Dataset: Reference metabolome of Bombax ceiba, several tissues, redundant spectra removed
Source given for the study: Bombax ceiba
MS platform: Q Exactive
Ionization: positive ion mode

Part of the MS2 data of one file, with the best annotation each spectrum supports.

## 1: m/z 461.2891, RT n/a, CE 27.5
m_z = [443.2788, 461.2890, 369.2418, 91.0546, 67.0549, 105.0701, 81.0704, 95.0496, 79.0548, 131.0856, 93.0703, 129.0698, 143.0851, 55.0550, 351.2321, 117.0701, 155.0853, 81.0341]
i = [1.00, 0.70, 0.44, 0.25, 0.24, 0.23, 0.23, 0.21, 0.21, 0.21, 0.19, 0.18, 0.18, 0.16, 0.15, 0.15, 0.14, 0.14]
label = ["C27H39O5+ loss of H2O", "precursor", "C24H33O3+ loss of C3H8O3", "C7H7+", "C5H7+", "C8H9+", "C6H9+", "C6H7O+", "C6H7+", "C10H11+", "C7H9+", "C10H9+", "C11H11+", "C4H7+", "C24H31O2+", "C9H9+", "C12H11+", "C5H5O+"]
Annotation: Ion formula C27H41O6+; adduct and structure open. Confidence 0.99.

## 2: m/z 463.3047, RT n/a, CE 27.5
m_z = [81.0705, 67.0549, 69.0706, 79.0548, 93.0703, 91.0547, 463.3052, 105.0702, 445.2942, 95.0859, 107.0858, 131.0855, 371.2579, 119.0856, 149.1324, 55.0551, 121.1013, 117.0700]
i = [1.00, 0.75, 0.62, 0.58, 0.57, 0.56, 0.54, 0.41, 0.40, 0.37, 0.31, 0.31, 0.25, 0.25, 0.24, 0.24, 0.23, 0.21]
label = ["C6H9+", "C5H7+", "C5H9+", "C6H7+", "C7H9+", "C7H7+", "precursor", "C8H9+", "C27H41O5+ loss of H2O", "C7H11+", "C8H11+", "C10H11+", "C24H35O3+ loss of C3H8O3", "C9H11+", "C11H17+", "C4H7+", "C9H13+", "C9H9+"]
Annotation: Ion formula C27H43O6+; adduct and structure open. Confidence 0.95.

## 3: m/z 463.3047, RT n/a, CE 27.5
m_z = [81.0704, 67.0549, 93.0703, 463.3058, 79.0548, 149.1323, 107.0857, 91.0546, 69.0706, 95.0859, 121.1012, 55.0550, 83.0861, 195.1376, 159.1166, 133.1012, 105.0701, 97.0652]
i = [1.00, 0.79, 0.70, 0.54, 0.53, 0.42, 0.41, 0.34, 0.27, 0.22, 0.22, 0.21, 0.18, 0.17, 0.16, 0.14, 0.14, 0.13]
label = ["C6H9+", "C5H7+", "C7H9+", "precursor", "C6H7+", "C11H17+", "C8H11+", "C7H7+", "C5H9+", "C7H11+", "C9H13+", "C4H7+", "C6H11+", "C12H19O2+", "C12H15+", "C10H13+", "C8H9+", "C6H9O+"]
Annotation: Ion formula C27H43O6+; adduct and structure open. Confidence 0.95.

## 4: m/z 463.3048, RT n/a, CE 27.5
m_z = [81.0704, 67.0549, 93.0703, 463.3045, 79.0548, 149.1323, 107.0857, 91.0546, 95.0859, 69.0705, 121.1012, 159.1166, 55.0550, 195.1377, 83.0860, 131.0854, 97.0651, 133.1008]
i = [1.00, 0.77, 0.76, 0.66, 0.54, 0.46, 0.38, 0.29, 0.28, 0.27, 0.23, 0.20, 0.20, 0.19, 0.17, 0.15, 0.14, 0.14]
label = ["C6H9+", "C5H7+", "C7H9+", "precursor", "C6H7+", "C11H17+", "C8H11+", "C7H7+", "C7H11+", "C5H9+", "C9H13+", "C12H15+", "C4H7+", "C12H19O2+", "C6H11+", "C10H11+", "C6H9O+", "C10H13+"]
Annotation: Ion formula C27H43O6+; adduct and structure open. Confidence 0.95.

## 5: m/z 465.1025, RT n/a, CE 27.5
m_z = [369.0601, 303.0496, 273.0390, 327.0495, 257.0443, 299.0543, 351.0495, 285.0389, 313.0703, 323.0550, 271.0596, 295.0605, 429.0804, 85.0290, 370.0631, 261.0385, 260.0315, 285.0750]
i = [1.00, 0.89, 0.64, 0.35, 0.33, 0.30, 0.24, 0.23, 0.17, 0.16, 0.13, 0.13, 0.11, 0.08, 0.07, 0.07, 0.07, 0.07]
label = ["C19H13O8+ loss of C2H8O4", "C15H11O7+", "C14H9O6+", "C17H11O7+", "C14H9O5+", "", "C19H11O7+", "C15H9O6+", "C17H13O6+", "C18H11O6+", "C15H11O5+", "C17H11O5+", "", "C4H5O2+", "", "", "", ""]
Annotation: Ion formula C21H21O12+; adduct and structure open. Class: Benzopyrans. Confidence 0.99.

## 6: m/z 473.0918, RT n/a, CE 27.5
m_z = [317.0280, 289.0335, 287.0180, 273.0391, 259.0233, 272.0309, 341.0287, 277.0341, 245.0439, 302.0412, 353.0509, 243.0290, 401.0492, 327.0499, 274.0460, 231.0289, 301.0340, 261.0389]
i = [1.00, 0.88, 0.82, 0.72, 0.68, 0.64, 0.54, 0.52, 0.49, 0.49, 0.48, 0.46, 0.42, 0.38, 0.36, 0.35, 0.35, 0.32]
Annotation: Not annotated.

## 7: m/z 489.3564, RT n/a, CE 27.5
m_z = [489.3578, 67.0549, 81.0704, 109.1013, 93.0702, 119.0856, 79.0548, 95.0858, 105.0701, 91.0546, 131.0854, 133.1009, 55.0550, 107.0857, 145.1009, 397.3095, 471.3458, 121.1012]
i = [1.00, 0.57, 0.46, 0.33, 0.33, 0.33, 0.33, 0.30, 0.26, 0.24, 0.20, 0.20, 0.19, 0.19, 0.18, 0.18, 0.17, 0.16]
label = ["precursor", "C5H7+", "C6H9+", "C8H13+", "C7H9+", "C9H11+", "C6H7+", "C7H11+", "C8H9+", "C7H7+", "C10H11+", "C10H13+", "C4H7+", "C8H11+", "C11H13+", "C27H41O2+ loss of C3H8O3", "", "C9H13+"]
Annotation: Ion formula C30H49O5+; adduct and structure open. Confidence 1.00.

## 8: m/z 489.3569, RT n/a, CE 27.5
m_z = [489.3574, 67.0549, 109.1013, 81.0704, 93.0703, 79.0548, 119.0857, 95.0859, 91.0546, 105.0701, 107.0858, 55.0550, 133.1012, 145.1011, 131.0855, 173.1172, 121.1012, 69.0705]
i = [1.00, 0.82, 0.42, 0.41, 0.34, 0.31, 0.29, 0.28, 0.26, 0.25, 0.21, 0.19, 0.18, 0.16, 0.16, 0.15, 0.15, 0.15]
label = ["precursor", "C5H7+", "C8H13+", "C6H9+", "C7H9+", "C6H7+", "C9H11+", "C7H11+", "C7H7+", "C8H9+", "C8H11+", "C4H7+", "C10H13+", "C11H13+", "C10H11+", "C9H17O3+", "C9H13+", "C5H9+"]
Annotation: Ion formula C30H49O5+; adduct and structure open. Confidence 1.00.

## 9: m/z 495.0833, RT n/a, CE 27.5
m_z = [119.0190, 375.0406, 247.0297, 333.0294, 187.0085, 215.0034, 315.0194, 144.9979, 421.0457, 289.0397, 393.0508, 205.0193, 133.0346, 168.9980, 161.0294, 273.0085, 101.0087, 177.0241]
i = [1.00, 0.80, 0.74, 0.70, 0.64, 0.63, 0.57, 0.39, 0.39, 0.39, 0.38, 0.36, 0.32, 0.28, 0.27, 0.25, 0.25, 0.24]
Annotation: No annotation.

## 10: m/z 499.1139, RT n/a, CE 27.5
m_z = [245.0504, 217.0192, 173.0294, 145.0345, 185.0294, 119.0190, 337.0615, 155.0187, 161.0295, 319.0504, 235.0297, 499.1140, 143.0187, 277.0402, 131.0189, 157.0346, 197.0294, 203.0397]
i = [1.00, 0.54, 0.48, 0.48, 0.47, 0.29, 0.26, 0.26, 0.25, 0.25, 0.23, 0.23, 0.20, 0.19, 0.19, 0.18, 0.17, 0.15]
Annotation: Not annotated.

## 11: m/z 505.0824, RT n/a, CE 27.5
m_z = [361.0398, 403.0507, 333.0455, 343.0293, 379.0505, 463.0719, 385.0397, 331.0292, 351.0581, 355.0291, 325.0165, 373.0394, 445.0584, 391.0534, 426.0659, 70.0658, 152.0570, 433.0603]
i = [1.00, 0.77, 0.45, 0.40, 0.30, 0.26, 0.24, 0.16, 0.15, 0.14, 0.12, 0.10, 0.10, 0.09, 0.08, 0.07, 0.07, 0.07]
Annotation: Not annotated.

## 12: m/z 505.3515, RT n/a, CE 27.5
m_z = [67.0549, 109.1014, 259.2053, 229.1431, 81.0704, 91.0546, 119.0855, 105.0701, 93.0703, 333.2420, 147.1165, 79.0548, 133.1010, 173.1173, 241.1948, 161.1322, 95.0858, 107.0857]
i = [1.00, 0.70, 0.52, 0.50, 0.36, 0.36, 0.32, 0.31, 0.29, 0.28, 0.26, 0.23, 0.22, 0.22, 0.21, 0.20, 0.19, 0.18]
label = ["C5H7+", "C8H13+", "C18H27O+", "C12H21O4+", "C6H9+", "C7H7+", "C9H11+", "C8H9+", "C7H9+", "C21H33O3+", "C11H15+", "C6H7+", "C10H13+", "C9H17O3+", "C18H25+", "C12H17+", "C7H11+", "C8H11+"]
Annotation: Ion formula C30H49O6+; adduct and structure open. Confidence 0.99.

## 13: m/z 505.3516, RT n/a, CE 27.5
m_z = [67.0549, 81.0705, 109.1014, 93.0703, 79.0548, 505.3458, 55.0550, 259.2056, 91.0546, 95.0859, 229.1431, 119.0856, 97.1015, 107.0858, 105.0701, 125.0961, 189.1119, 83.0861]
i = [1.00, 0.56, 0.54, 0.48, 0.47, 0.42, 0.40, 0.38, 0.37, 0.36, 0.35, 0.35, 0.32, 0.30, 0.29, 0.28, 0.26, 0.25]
label = ["C5H7+", "C6H9+", "C8H13+", "C7H9+", "C6H7+", "", "C4H7+", "C18H27O+", "C7H7+", "C7H11+", "C12H21O4+", "C9H11+", "C7H13+", "C8H11+", "C8H9+", "C8H13O+", "C9H17O4+", "C6H11+"]
Annotation: Ion formula C30H49O6+; adduct and structure open. Confidence 0.99.

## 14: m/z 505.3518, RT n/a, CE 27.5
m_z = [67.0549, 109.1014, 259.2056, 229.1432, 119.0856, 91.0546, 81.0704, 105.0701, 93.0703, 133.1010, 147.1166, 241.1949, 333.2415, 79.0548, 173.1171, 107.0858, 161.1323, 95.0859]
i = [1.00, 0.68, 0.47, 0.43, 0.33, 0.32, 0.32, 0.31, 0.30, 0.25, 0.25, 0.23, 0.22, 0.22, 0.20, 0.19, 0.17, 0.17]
label = ["C5H7+", "C8H13+", "C18H27O+", "C12H21O4+", "C9H11+", "C7H7+", "C6H9+", "C8H9+", "C7H9+", "C10H13+", "C11H15+", "C18H25+", "", "C6H7+", "C9H17O3+", "C8H11+", "C12H17+", "C7H11+"]
Annotation: Ion formula C30H49O6+; adduct and structure open. Confidence 0.99.

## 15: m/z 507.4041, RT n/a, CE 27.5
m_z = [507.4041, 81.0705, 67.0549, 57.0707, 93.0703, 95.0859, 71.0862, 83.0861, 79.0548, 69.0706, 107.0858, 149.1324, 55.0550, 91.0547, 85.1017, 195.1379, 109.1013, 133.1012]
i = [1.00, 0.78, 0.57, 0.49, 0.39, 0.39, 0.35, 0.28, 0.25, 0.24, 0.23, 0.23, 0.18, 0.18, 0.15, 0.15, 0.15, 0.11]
label = ["precursor", "C6H9+", "C5H7+", "C4H9+", "C7H9+", "C7H11+", "C5H11+", "C6H11+", "C6H7+", "C5H9+", "C8H11+", "C11H17+", "C4H7+", "C7H7+", "C6H13+", "C12H19O2+", "C8H13+", "C10H13+"]
Annotation: Ion formula probably C31H55O5+.

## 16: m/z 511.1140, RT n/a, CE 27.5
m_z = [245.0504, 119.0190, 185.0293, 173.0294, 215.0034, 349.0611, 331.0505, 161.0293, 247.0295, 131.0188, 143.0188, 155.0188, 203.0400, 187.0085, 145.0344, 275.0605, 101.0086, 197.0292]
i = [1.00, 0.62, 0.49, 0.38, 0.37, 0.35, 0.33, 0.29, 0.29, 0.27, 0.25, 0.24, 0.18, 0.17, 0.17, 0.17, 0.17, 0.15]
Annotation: Not annotated.

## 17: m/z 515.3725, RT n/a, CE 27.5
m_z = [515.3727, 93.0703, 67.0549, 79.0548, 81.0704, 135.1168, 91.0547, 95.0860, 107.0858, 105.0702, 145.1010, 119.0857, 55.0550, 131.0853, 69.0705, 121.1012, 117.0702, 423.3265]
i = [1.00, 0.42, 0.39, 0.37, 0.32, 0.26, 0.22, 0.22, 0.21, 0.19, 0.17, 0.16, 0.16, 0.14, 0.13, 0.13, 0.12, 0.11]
label = ["precursor", "C7H9+", "C5H7+", "C6H7+", "C6H9+", "C10H15+", "C7H7+", "C7H11+", "C8H11+", "C8H9+", "C11H13+", "C9H11+", "C4H7+", "C10H11+", "C5H9+", "C9H13+", "C9H9+", "C29H43O2+ loss of C3H8O3"]
Annotation: Ion formula C32H51O5+; adduct and structure open. Confidence 0.99.

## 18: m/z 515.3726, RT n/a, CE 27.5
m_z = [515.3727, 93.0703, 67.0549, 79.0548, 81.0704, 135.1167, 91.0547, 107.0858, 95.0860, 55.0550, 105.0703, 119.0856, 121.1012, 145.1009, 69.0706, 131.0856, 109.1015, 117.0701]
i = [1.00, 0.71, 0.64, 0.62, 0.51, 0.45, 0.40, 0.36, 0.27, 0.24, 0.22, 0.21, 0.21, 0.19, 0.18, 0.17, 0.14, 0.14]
label = ["precursor", "C7H9+", "C5H7+", "C6H7+", "C6H9+", "C10H15+", "C7H7+", "C8H11+", "C7H11+", "C4H7+", "C8H9+", "C9H11+", "C9H13+", "C11H13+", "C5H9+", "C10H11+", "C8H13+", "C9H9+"]
Annotation: Ion formula C32H51O5+; adduct and structure open. Confidence 0.99.

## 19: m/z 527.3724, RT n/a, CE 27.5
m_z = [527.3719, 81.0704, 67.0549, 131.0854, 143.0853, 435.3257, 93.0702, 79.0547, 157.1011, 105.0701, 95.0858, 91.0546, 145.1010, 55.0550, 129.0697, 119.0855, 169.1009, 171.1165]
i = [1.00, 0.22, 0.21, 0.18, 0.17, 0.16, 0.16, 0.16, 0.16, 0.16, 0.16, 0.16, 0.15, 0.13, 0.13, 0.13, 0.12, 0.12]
label = ["precursor", "C6H9+", "C5H7+", "C10H11+", "C11H11+", "C30H43O2+ loss of C3H8O3", "C7H9+", "C6H7+", "C12H13+", "C8H9+", "C7H11+", "C7H7+", "C11H13+", "C4H7+", "C10H9+", "C9H11+", "C13H13+", "C13H15+"]
Annotation: Ion formula C33H51O5+; adduct and structure open. Confidence 0.97.

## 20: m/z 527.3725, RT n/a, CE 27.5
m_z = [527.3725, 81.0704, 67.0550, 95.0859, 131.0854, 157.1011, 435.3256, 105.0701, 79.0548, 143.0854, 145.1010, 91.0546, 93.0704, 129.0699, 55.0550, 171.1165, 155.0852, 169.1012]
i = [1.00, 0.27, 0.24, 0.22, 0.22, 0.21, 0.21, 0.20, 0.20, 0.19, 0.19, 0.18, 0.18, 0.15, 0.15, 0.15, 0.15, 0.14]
label = ["precursor", "C6H9+", "C5H7+", "C7H11+", "C10H11+", "C12H13+", "C30H43O2+ loss of C3H8O3", "C8H9+", "C6H7+", "C11H11+", "C11H13+", "C7H7+", "C7H9+", "C10H9+", "C4H7+", "C13H15+", "C12H11+", "C13H13+"]
Annotation: Ion formula C33H51O5+; adduct and structure open. Confidence 0.97.

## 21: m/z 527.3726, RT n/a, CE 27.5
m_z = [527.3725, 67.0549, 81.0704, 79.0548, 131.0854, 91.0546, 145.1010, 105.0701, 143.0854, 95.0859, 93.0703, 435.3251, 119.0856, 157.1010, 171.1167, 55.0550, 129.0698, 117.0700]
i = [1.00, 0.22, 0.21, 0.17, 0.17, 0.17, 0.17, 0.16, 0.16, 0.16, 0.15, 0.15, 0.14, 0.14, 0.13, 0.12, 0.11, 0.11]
label = ["precursor", "C5H7+", "C6H9+", "C6H7+", "C10H11+", "C7H7+", "C11H13+", "C8H9+", "C11H11+", "C7H11+", "C7H9+", "C30H43O2+ loss of C3H8O3", "C9H11+", "C12H13+", "C13H15+", "C4H7+", "C10H9+", "C9H9+"]
Annotation: Ion formula C33H51O5+; adduct and structure open. Confidence 0.97.

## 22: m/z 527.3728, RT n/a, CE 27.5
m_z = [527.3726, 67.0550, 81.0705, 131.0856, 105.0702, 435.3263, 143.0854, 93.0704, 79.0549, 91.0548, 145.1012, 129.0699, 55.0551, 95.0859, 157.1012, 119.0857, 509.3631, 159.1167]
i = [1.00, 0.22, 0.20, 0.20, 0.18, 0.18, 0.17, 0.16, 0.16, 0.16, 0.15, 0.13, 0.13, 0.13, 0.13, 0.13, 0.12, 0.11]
label = ["precursor", "C5H7+", "C6H9+", "C10H11+", "C8H9+", "C30H43O2+ loss of C3H8O3", "C11H11+", "C7H9+", "C6H7+", "C7H7+", "C11H13+", "C10H9+", "C4H7+", "C7H11+", "C12H13+", "C9H11+", "C33H49O4+ loss of H2O", "C12H15+"]
Annotation: Ion formula C33H51O5+; adduct and structure open. Confidence 0.97.

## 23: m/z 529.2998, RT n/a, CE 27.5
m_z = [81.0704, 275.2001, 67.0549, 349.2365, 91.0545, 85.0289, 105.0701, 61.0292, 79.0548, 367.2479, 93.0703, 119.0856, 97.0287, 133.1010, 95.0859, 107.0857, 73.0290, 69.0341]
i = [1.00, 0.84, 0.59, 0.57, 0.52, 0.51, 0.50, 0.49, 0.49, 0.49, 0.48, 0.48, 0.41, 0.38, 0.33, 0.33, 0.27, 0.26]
label = ["C6H9+", "C18H27O2+", "C5H7+", "", "C7H7+", "C4H5O2+", "C8H9+", "C2H5O2+", "C6H7+", "C21H35O5+", "C7H9+", "C9H11+", "C5H5O2+", "C10H13+", "C7H11+", "C8H11+", "C3H5O2+", "C4H5O+"]
Annotation: Ion formula C27H45O10+; adduct and structure open. Confidence 0.95.
Chance of each structure for C27H44O10 [M+H]+: 11% CCC=CCC1C(=O)C=CC1CCCCCCCC(=O)OCC(O)COC1OC(CO)C(O)C(O)C1O; 89% none of these

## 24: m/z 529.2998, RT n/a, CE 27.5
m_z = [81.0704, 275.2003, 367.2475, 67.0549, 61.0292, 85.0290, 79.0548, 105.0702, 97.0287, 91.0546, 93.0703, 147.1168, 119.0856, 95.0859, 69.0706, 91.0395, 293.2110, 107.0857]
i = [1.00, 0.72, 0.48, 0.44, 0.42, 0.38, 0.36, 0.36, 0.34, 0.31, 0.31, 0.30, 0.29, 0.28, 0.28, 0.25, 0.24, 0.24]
label = ["C6H9+", "C18H27O2+", "C21H35O5+", "C5H7+", "C2H5O2+", "C4H5O2+", "C6H7+", "C8H9+", "C5H5O2+", "C7H7+", "C7H9+", "C11H15+", "C9H11+", "C7H11+", "C5H9+", "C3H7O3+", "C18H29O3+", "C8H11+"]
Annotation: Ion formula C27H45O10+; adduct and structure open. Confidence 0.95.
Chance of each structure for C27H44O10 [M+H]+: 11% CCC=CCC1C(=O)C=CC1CCCCCCCC(=O)OCC(O)COC1OC(CO)C(O)C(O)C1O; 89% none of these

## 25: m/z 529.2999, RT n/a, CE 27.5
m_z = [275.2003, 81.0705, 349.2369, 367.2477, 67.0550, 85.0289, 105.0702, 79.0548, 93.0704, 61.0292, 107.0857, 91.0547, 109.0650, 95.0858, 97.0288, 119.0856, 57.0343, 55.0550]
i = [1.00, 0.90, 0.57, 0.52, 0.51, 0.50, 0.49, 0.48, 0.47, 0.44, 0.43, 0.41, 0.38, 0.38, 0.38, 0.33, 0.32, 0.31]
label = ["C18H27O2+", "C6H9+", "C21H33O4+", "C21H35O5+", "C5H7+", "C4H5O2+", "C8H9+", "C6H7+", "C7H9+", "C2H5O2+", "C8H11+", "C7H7+", "C7H9O+", "C7H11+", "C5H5O2+", "C9H11+", "C3H5O+", "C4H7+"]
Annotation: Ion formula C27H45O10+; adduct and structure open. Confidence 0.95.
Chance of each structure for C27H44O10 [M+H]+: 11% CCC=CCC1C(=O)C=CC1CCCCCCCC(=O)OCC(O)COC1OC(CO)C(O)C(O)C1O; 89% none of these

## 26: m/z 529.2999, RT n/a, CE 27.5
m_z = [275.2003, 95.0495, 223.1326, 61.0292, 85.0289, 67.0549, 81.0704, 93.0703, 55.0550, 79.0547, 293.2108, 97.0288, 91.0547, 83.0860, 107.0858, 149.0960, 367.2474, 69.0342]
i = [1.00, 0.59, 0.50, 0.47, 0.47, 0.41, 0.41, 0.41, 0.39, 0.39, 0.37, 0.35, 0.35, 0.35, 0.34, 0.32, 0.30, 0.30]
label = ["C18H27O2+", "C6H7O+", "C13H19O3+", "C2H5O2+", "C4H5O2+", "C5H7+", "C6H9+", "C7H9+", "C4H7+", "C6H7+", "C18H29O3+", "C5H5O2+", "C7H7+", "C6H11+", "C8H11+", "C10H13O+", "C21H35O5+", "C4H5O+"]
Annotation: Ion formula C27H45O10+; adduct and structure open. Confidence 0.95.

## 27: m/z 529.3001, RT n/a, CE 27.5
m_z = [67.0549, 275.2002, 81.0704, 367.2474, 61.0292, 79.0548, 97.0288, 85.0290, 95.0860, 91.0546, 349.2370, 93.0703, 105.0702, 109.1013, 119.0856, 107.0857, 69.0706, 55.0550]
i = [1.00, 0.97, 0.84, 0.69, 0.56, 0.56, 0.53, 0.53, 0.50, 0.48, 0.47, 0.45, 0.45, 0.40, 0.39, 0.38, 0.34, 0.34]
label = ["C5H7+", "C18H27O2+", "C6H9+", "C21H35O5+", "C2H5O2+", "C6H7+", "C5H5O2+", "C4H5O2+", "C7H11+", "C7H7+", "C21H33O4+", "C7H9+", "C8H9+", "C8H13+", "C9H11+", "C8H11+", "C5H9+", "C4H7+"]
Annotation: Ion formula C27H45O10+; adduct and structure open. Confidence 0.95.
Chance of each structure for C27H44O10 [M+H]+: 11% CCC=CCC1C(=O)C=CC1CCCCCCCC(=O)OCC(O)COC1OC(CO)C(O)C(O)C1O; 89% none of these

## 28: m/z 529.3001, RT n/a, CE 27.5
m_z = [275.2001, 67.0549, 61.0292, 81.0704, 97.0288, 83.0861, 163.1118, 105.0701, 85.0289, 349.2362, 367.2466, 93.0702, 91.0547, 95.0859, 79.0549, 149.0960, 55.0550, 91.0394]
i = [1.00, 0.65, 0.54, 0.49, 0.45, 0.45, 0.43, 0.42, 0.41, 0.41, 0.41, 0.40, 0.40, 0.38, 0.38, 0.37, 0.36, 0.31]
label = ["C18H27O2+", "C5H7+", "C2H5O2+", "C6H9+", "C5H5O2+", "C6H11+", "C11H15O+", "C8H9+", "C4H5O2+", "", "", "C7H9+", "C7H7+", "C7H11+", "C6H7+", "C10H13O+", "C4H7+", "C3H7O3+"]
Annotation: Ion formula C27H45O10+; adduct and structure open. Confidence 0.95.
Chance of each structure for C27H44O10 [M+H]+: 11% CCC=CCC1C(=O)C=CC1CCCCCCCC(=O)OCC(O)COC1OC(CO)C(O)C(O)C1O; 89% none of these

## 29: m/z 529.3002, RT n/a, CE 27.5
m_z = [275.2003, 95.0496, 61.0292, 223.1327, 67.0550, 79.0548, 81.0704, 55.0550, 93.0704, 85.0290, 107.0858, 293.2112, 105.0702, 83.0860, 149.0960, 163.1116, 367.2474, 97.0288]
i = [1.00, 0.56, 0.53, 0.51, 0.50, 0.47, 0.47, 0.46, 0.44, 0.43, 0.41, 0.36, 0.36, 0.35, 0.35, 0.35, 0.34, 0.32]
label = ["C18H27O2+", "C6H7O+", "C2H5O2+", "C13H19O3+", "C5H7+", "C6H7+", "C6H9+", "C4H7+", "C7H9+", "C4H5O2+", "C8H11+", "C18H29O3+", "C8H9+", "C6H11+", "C10H13O+", "C11H15O+", "C21H35O5+", "C5H5O2+"]
Annotation: Ion formula C27H45O10+; adduct and structure open. Confidence 0.95.
